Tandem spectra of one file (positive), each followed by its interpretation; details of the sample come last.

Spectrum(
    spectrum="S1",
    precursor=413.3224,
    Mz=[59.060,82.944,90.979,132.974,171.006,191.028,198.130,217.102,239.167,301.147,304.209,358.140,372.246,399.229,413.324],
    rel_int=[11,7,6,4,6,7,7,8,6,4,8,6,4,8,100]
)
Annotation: No annotation. Observed at 1298 s.

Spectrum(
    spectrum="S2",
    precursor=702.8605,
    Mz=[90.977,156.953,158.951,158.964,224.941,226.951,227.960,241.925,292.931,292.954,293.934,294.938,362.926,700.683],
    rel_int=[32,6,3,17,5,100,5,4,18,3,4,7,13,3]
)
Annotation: No confident match or formula. Observed at 1305 s.

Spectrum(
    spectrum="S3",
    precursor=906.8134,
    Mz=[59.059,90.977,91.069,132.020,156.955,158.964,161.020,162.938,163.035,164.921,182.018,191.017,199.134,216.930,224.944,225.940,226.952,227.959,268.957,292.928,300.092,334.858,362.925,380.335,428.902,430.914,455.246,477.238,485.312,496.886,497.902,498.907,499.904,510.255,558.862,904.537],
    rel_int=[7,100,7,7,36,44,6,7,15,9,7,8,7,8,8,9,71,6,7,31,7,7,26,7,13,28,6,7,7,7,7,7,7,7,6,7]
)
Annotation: Unassigned. Observed at 1312 s.

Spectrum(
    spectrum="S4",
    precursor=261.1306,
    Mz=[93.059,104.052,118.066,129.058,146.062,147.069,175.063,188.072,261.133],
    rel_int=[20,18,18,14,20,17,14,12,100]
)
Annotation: Unassigned. Observed at 1312 s.

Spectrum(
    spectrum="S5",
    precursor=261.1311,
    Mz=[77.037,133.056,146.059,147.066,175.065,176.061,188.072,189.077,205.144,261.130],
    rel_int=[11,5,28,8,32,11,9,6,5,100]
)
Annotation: No confident match or formula. Observed at 1314 s.

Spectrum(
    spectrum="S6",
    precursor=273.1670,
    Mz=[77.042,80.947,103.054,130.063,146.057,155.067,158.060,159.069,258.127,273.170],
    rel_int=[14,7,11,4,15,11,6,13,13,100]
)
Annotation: Not annotated. Observed at 1315 s.

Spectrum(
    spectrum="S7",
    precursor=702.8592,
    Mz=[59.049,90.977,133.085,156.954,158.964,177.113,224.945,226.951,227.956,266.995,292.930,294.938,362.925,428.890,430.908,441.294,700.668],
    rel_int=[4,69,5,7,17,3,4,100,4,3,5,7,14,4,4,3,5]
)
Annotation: No confident match or formula. Observed at 1318 s.

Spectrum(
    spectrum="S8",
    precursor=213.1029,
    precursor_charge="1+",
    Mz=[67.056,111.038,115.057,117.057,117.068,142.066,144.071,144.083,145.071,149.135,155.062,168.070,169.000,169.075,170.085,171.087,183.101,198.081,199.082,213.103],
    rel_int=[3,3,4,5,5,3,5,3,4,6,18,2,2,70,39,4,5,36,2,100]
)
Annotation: [M+H]+, C13H12N2O, COc1ccc2c(c1)[nH]c1c(C)nccc12, Harmine [level 2]. (Alkaloids and derivatives > Harmala alkaloids). Observed at 1319 s.
Peak formulas, by exact mass: 142.066 = C10H8N+ (C3H5NO lost); 169.075 = C11H9N2+ (C2H4O lost); 170.085 = C11H10N2+•; 213.103 = precursor

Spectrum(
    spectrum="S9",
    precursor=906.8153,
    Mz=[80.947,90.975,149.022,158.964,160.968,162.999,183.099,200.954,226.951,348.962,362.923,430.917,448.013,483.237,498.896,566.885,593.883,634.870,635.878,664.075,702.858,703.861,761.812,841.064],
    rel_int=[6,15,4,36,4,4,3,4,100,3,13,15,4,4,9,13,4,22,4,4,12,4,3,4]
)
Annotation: Not annotated. Observed at 1327 s.

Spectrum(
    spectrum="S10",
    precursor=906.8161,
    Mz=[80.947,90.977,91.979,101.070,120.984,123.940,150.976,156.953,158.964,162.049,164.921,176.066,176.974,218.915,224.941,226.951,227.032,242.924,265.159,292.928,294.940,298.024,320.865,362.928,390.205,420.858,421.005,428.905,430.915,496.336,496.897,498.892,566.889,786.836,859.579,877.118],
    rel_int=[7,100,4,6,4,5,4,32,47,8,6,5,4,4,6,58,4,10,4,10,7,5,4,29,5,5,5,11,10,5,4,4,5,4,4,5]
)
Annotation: Unknown. Observed at 1327 s.

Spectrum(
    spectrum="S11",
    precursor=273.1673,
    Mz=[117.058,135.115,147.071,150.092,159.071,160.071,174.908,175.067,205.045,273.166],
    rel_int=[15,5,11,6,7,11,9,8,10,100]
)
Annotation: No annotation. Observed at 1331 s.

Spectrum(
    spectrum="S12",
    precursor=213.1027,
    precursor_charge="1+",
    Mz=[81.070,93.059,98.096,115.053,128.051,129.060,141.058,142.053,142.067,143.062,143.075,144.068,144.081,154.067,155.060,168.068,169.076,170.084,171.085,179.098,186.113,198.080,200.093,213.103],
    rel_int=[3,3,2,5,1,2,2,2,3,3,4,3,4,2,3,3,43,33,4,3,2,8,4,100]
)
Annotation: [M+H]+, C13H12N2O, COc1ccc2c(c1)[nH]c1c(C)nccc12, Harmine [level 2]. (Harmala alkaloids). Observed at 1333 s.
Peak formulas, by exact mass: 144.081 = C10H10N+ (C3H3NO lost); 155.060 = C10H7N2+ (C3H6O lost); 169.076 = C11H9N2+ (C2H4O lost); 170.084 = C11H10N2+•; 198.080 = C12H10N2O+•; 213.103 = precursor

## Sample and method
Source: Pseudomonas aeruginosa
MS platform: timsTOF Pro
Time: grown to OD600 about 2
Method: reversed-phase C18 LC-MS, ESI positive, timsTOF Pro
Medium: LB medium
Strain: isolate ZG8510487
Material: bacterial cell pellet
Extract: methanol
Project: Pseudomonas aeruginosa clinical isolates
